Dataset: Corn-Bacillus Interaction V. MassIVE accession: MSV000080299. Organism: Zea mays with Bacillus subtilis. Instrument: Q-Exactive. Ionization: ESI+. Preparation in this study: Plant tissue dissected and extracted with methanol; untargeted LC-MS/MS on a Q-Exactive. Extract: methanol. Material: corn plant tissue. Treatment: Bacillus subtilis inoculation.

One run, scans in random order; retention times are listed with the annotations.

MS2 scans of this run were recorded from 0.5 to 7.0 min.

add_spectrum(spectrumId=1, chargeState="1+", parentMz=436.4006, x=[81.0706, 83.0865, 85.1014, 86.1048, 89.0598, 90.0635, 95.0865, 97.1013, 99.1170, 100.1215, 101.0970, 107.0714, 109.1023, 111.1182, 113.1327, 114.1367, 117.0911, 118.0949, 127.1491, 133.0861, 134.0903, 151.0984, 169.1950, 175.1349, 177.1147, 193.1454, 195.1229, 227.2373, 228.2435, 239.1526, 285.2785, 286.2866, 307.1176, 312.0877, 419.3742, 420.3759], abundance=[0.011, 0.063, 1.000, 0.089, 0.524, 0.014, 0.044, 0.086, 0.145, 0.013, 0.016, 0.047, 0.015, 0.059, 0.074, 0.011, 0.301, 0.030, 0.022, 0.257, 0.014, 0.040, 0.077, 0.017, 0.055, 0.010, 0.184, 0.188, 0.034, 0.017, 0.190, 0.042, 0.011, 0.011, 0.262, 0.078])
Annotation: C24H54NO5+; most likely C24H50O5 as [M+NH4]+. No structure assigned. Elutes at 5.95 min.
Peak formulas, by exact mass: 83.0865 C6H11+; 85.1014 C6H13+; 95.0865 C7H11+; 97.1013 C7H13+; 99.1170 C7H15+; 107.0714 C4H11O3+; 113.1327 C8H17+; 117.0911 C6H13O2+; 169.1950 C12H25+; 195.1229 C8H19O5+; 227.2373 C15H31O+; 419.3742 C24H51O5+ (loss of NH3)
Ranked candidates for C24H50O5 [M+NH4]+: 2-[2-[2-(2-hexadecoxyethoxy)ethoxy]ethoxy]ethanol, CCCCCCCCCCCCCCCCOCCOCCOCCOCCO (0.43); CCCCCCCCCCCCOCC(C)OCC(C)OCC(C)OCC(C)O (0.08); CCCCCCCCCCCCCCCOCC(C)OCCOCCOCCO (in silico) (0.03); something else (0.46)

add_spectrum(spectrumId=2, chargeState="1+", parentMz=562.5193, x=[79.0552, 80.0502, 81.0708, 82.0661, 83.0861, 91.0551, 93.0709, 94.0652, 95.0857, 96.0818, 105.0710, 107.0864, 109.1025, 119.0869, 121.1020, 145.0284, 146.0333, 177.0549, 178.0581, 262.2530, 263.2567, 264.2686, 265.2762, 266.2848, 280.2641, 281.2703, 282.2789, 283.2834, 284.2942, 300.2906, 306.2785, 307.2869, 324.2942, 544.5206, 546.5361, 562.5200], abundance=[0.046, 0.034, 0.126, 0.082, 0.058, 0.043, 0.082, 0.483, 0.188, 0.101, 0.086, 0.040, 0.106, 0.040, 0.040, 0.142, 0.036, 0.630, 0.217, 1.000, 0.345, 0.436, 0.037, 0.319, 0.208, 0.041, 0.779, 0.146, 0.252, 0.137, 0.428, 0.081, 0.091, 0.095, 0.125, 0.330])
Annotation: Fragments are those of a ceramide. Mass fits Cer 36:3;O2, C36H67NO3, as [M+H]+. Only the total of carbons and double bonds is known. Elutes at 6.30 min.
Peak formulas, by exact mass: 79.0552 C6H7+; 81.0708 C6H9+; 82.0661 C5H8N+; 83.0861 C6H11+; 91.0551 C7H7+; 93.0709 C7H9+; 94.0652 C6H8N+; 95.0857 C7H11+; 96.0818 C6H10N+; 121.1020 C9H13+; 262.2530 C18H32N+; 264.2686 C18H34N+; 266.2848 C18H36N+; 280.2641 C18H34NO+; 282.2789 C18H36NO+; 284.2942 C18H38NO+; 300.2906 C18H38NO2+; 306.2785 C20H36NO+; 562.5200 C36H68NO3+ (precursor)

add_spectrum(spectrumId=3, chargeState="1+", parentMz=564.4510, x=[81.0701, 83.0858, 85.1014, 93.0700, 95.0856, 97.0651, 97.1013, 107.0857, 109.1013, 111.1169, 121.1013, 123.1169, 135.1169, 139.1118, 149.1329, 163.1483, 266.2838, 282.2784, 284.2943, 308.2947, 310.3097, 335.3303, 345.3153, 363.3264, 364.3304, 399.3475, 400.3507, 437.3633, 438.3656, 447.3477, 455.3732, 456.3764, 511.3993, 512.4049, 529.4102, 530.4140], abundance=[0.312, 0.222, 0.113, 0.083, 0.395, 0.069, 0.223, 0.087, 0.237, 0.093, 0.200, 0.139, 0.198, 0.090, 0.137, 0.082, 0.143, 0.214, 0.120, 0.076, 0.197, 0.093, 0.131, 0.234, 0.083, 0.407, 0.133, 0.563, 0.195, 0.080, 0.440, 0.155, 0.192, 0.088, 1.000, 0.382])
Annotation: Ion formula C30H62NO8+; adduct and structure open. Elutes at 5.58 min.
Peak formulas, by exact mass: 81.0701 C6H9+; 83.0858 C6H11+; 85.1014 C6H13+; 93.0700 C7H9+; 95.0856 C7H11+; 97.0651 C6H9O+; 97.1013 C7H13+; 107.0857 C8H11+; 109.1013 C8H13+; 111.1169 C8H15+; 121.1013 C9H13+; 123.1169 C9H15+; 135.1169 C10H15+; 139.1118 C9H15O+; 149.1329 C11H17+; 163.1483 C12H19+; 266.2838 C18H36N+; 282.2784 C18H36NO+; 284.2943 C18H38NO+; 308.2947 C20H38NO+; 310.3097 C20H40NO+; 399.3475 C24H47O4+ (loss of C6H15NO4); 437.3633 C27H49O4+ (loss of C3H13NO4); 447.3477 C28H47O4+ (loss of C2H15NO4); 455.3732 C27H51O5+ (loss of C3H11NO3); 511.3993 C30H55O6+ (loss of 2 H2O + NH3); 529.4102 C30H57O7+ (loss of H2O + NH3)

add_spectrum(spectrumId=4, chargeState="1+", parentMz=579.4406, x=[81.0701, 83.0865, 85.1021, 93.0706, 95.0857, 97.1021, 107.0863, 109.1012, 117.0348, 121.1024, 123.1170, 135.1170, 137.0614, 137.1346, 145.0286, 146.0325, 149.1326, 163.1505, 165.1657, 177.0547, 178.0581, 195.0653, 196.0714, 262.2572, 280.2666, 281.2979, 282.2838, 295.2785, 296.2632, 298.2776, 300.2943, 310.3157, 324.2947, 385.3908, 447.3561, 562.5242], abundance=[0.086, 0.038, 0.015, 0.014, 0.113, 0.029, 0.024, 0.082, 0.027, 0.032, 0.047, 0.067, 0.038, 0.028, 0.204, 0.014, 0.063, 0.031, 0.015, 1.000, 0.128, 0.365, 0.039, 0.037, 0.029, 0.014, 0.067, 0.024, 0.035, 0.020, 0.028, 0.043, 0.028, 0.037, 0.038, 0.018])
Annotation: Ion formula C38H59O4+; adduct and structure open. Elutes at 6.90 min.
Peak formulas, by exact mass: 81.0701 C6H9+; 95.0857 C7H11+; 109.1012 C8H13+; 123.1170 C9H15+; 135.1170 C10H15+; 145.0286 C9H5O2+; 149.1326 C11H17+; 177.0547 C10H9O3+; 195.0653 C10H11O4+

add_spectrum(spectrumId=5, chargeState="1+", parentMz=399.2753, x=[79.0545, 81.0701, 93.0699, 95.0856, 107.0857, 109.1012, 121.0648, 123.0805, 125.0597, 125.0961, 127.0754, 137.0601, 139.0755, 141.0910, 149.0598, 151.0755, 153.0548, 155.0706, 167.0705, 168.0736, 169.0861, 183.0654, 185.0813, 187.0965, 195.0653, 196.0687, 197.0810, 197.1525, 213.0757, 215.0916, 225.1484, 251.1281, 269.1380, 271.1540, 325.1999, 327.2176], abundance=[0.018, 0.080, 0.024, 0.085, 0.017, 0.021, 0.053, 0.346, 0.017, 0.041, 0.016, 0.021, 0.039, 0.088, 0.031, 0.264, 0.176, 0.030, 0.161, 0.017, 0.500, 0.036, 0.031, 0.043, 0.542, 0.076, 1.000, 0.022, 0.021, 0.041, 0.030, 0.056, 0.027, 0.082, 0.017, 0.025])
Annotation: C22H39O6+; most likely C22H38O6 as [M+H]+. No structure assigned. Elutes at 5.67 min.
Peak formulas, by exact mass: 81.0701 C6H9+; 95.0856 C7H11+; 121.0648 C8H9O+; 123.0805 C8H11O+; 125.0961 C8H13O+; 141.0910 C8H13O2+; 151.0755 C9H11O2+; 153.0548 C8H9O3+; 167.0705 C9H11O3+; 169.0861 C9H13O3+; 187.0965 C9H15O4+; 195.0653 C10H11O4+; 197.0810 C10H13O4+; 215.0916 C10H15O5+ (loss of C12H24O); 271.1540 C14H23O5+ (loss of C8H16O)
